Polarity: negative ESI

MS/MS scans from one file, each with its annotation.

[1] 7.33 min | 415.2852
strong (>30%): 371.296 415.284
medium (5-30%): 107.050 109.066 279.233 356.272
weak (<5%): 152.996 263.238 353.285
Likely formula C26H40O4 ([M-H]-, ion C26H39O4-).
Annotated peaks: 415.284 precursor; 371.296 C25H39O2- loss of CO2; 356.272 C24H36O2-•; 353.285 C25H37O- loss of CH2O3; 279.233 C18H31O2-; 263.238 C18H31O-; 109.066 C7H9O-; 107.050 C7H7O-

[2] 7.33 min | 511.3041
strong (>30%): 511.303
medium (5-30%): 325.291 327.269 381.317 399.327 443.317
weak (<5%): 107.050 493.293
Likely formula C28H44O4 ([M-H+HCOONa]-, ion C29H44NaO6-). Another ion of the same compound would help confirm this.
Annotated peaks: 511.303 precursor; 493.293 C29H42NaO5- loss of H2O; 443.317 C28H43O4- loss of CHNaO2; 399.327 C27H43O2-; 381.317 C27H41O-; 327.269 C23H35O-; 325.291 C24H37-; 107.050 C7H7O-

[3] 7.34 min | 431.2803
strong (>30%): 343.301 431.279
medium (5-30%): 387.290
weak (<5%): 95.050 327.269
Likely formula C26H40O5 ([M-H]-, ion C26H39O5-).
Annotated peaks: 431.279 precursor; 387.290 C25H39O3- loss of CO2; 343.301 C24H39O- loss of C2O4; 327.269 C23H35O-; 95.050 C6H7O-

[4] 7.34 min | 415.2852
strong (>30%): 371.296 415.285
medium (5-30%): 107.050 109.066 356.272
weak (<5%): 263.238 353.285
Likely formula C26H40O4 ([M-H]-, ion C26H39O4-).
Annotated peaks: 415.285 precursor; 371.296 C25H39O2- loss of CO2; 356.272 C24H36O2-•; 353.285 C25H37O- loss of CH2O3; 263.238 C18H31O-; 109.066 C7H9O-; 107.050 C7H7O-

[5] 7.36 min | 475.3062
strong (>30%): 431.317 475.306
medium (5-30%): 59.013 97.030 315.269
Composition C28H43O6-; not identified further.
Annotated peaks: 475.306 precursor; 431.317 C27H43O4- loss of CO2; 315.269 C22H35O-; 97.030 C5H5O2-; 59.013 C2H3O2-

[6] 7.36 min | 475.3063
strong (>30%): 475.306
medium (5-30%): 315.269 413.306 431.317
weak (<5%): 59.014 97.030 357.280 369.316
Composition C28H43O6-; not identified further.
Annotated peaks: 475.306 precursor; 431.317 C27H43O4- loss of CO2; 413.306 C27H41O3- loss of CH2O3; 369.316 C26H41O-; 357.280 C24H37O2-; 315.269 C22H35O-; 97.030 C5H5O2-; 59.014 C2H3O2-

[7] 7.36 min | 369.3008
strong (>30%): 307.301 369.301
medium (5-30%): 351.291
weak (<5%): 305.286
Composition C22H41O4-; not identified further. Likely class: Fatty Acyls.
Annotated peaks: 369.301 precursor; 351.291 C22H39O3- loss of H2O; 307.301 C21H39O- loss of CH2O3

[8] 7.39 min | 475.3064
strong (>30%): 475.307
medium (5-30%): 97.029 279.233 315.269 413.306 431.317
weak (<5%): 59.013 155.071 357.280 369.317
Composition C28H43O6-; not identified further.
Annotated peaks: 475.307 precursor; 431.317 C27H43O4- loss of CO2; 413.306 C27H41O3- loss of CH2O3; 369.317 C26H41O-; 357.280 C24H37O2-; 315.269 C22H35O-; 279.233 C18H31O2-; 155.071 C8H11O3-; 97.029 C5H5O2-; 59.013 C2H3O2-

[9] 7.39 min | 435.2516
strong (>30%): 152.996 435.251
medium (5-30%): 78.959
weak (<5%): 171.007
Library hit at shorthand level: LPA 18:1 | C21H41O7P | [M-H]-. Compound class: lysophosphatidic acid.
Annotated peaks: 435.251 precursor; 171.007 C3H8O6P-; 152.996 C3H6O5P-; 78.959 O3P-

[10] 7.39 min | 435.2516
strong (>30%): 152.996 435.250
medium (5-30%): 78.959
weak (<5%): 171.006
Likely formula C21H41O7P ([M-H]-, ion C21H40O7P-). Likely class: Glycerophospholipids.
Annotated peaks: 435.250 precursor; 152.996 C3H6O5P-; 78.959 O3P-

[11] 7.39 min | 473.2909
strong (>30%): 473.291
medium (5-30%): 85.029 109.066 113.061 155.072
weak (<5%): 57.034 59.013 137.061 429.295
Composition C28H41O6-; not identified further. Likely class: Organooxygen compounds.
Annotated peaks: 473.291 precursor; 155.072 C8H11O3-; 137.061 C8H9O2-; 113.061 C6H9O2-; 109.066 C7H9O-; 85.029 C4H5O2-; 59.013 C2H3O2-; 57.034 C3H5O-

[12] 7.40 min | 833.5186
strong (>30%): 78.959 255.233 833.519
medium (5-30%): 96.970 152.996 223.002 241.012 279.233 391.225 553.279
[M-H]- of PI 16:0_18:2, C43H79O13P (rule-based lipid annotation).
Annotated peaks: 833.519 precursor; 553.279 C25H46O11P-; 391.225 C19H36O6P-; 279.233 C18H31O2-; 255.233 C16H31O2-; 241.012 C6H10O8P-; 223.002 C6H8O7P-; 152.996 C3H6O5P-; 96.970 H2O4P-; 78.959 O3P-

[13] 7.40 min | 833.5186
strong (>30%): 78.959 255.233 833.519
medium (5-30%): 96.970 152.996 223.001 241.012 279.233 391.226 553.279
phosphatidylinositol; PI 16:0_18:2; C43H79O13P; [M-H]-. Double-bond positions are not determined.
Annotated peaks: 833.519 precursor; 553.279 C25H46O11P-; 391.226 C19H36O6P-; 279.233 C18H31O2-; 255.233 C16H31O2-; 241.012 C6H10O8P-; 223.001 C6H8O7P-; 152.996 C3H6O5P-; 96.970 H2O4P-; 78.959 O3P-

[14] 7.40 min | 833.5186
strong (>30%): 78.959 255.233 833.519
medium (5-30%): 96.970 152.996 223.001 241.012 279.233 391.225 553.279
phosphatidylinositol; PI 16:0_18:2; C43H79O13P; [M-H]-. Double-bond positions are not determined.
Annotated peaks: 833.519 precursor; 553.279 C25H46O11P-; 391.225 C19H36O6P-; 279.233 C18H31O2-; 255.233 C16H31O2-; 241.012 C6H10O8P-; 223.001 C6H8O7P-; 152.996 C3H6O5P-; 96.970 H2O4P-; 78.959 O3P-

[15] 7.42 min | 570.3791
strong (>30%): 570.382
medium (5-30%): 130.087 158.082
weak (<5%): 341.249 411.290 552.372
Level 4: C34H53NO6 | [M-H]-.
Annotated peaks: 570.382 precursor; 411.290 C27H39O3-; 341.249 C23H33O2-; 158.082 C7H12NO3-; 130.087 C6H12NO2-

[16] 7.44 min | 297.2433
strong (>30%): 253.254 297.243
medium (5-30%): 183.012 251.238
Composition C18H33O3-; not identified further. Likely class: Fatty Acyls.
Annotated peaks: 297.243 precursor; 253.254 C17H33O- loss of CO2; 251.238 C17H31O- loss of CH2O2

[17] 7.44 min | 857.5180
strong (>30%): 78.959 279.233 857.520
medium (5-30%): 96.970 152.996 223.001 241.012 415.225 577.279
Level 3: PI 18:2_18:2 | C45H79O13P | [M-H]-.
Annotated peaks: 857.520 precursor; 577.279 C27H46O11P-; 415.225 C21H36O6P-; 279.233 C18H31O2-; 241.012 C6H10O8P-; 223.001 C6H8O7P-; 152.996 C3H6O5P-; 96.970 H2O4P-; 78.959 O3P-

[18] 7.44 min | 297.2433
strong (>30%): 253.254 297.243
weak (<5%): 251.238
Composition C18H33O3-; not identified further. Likely class: Fatty Acyls.
Annotated peaks: 297.243 precursor; 253.254 C17H33O- loss of CO2; 251.238 C17H31O- loss of CH2O2

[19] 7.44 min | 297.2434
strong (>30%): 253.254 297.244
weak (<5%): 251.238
Composition C18H33O3-; not identified further. Likely class: Fatty Acyls.
Annotated peaks: 297.244 precursor; 253.254 C17H33O- loss of CO2; 251.238 C17H31O- loss of CH2O2

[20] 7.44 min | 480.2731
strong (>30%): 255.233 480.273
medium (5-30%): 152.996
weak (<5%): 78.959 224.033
Likely formula C22H44NO8P ([M-H]-, ion C22H43NO8P-). Likely class: Glycerophospholipids.
Possible structures for C22H44NO8P [M-H]- (probability): CCCCCCCCCCCCCCCC(=O)OCC(O)COP(=O)(O)OCCNC=O (in silico): 0.10; CCCCCCCCCCCCCCCC(=O)OCC(COP(=O)(O)OCCN)OC=O (in silico): 0.07; not listed: 0.83
Annotated peaks: 480.273 precursor; 255.233 C16H31O2-; 224.033 C6H11NO6P-; 152.996 C3H6O5P-

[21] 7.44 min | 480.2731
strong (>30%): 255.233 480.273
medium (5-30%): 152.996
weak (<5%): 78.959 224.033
Likely formula C22H44NO8P ([M-H]-, ion C22H43NO8P-). Likely class: Glycerophospholipids.
Possible structures for C22H44NO8P [M-H]- (probability): CCCCCCCCCCCCCCCC(=O)OCC(O)COP(=O)(O)OCCNC=O (in silico): 0.10; CCCCCCCCCCCCCCCC(=O)OCC(COP(=O)(O)OCCN)OC=O (in silico): 0.07; not listed: 0.83
Annotated peaks: 480.273 precursor; 255.233 C16H31O2-; 224.033 C6H11NO6P-; 152.996 C3H6O5P-; 78.959 O3P-

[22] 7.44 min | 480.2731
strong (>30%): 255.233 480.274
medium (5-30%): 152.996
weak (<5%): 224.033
Likely formula C22H44NO8P ([M-H]-, ion C22H43NO8P-). Likely class: Glycerophospholipids.
Possible structures for C22H44NO8P [M-H]- (probability): CCCCCCCCCCCCCCCC(=O)OCC(O)COP(=O)(O)OCCNC=O (in silico): 0.10; CCCCCCCCCCCCCCCC(=O)OCC(COP(=O)(O)OCCN)OC=O (in silico): 0.07; not listed: 0.83
Annotated peaks: 480.274 precursor; 255.233 C16H31O2-; 224.033 C6H11NO6P-; 152.996 C3H6O5P-

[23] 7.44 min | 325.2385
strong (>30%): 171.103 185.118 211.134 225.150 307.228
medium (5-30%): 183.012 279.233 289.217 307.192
Composition C19H33O4-; not identified further.
Annotated peaks: 307.228 C19H31O3- loss of H2O; 289.217 C19H29O2- loss of 2 H2O; 279.233 C18H31O2- loss of CH2O2; 225.150 C13H21O3-; 211.134 C12H19O3-; 185.118 C10H17O3-; 171.103 C9H15O3-

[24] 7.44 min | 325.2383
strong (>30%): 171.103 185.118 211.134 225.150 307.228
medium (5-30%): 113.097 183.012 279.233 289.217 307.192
Composition C19H33O4-; not identified further.
Annotated peaks: 307.228 C19H31O3- loss of H2O; 289.217 C19H29O2- loss of 2 H2O; 279.233 C18H31O2- loss of CH2O2; 225.150 C13H21O3-; 211.134 C12H19O3-; 185.118 C10H17O3-; 171.103 C9H15O3-; 113.097 C7H13O-

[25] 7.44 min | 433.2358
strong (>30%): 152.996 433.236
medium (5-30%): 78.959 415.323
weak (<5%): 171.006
Likely formula C21H39O7P ([M-H]-, ion C21H38O7P-). Likely class: Glycerophospholipids.
Annotated peaks: 433.236 precursor; 171.006 C3H8O6P-; 152.996 C3H6O5P-; 78.959 O3P-
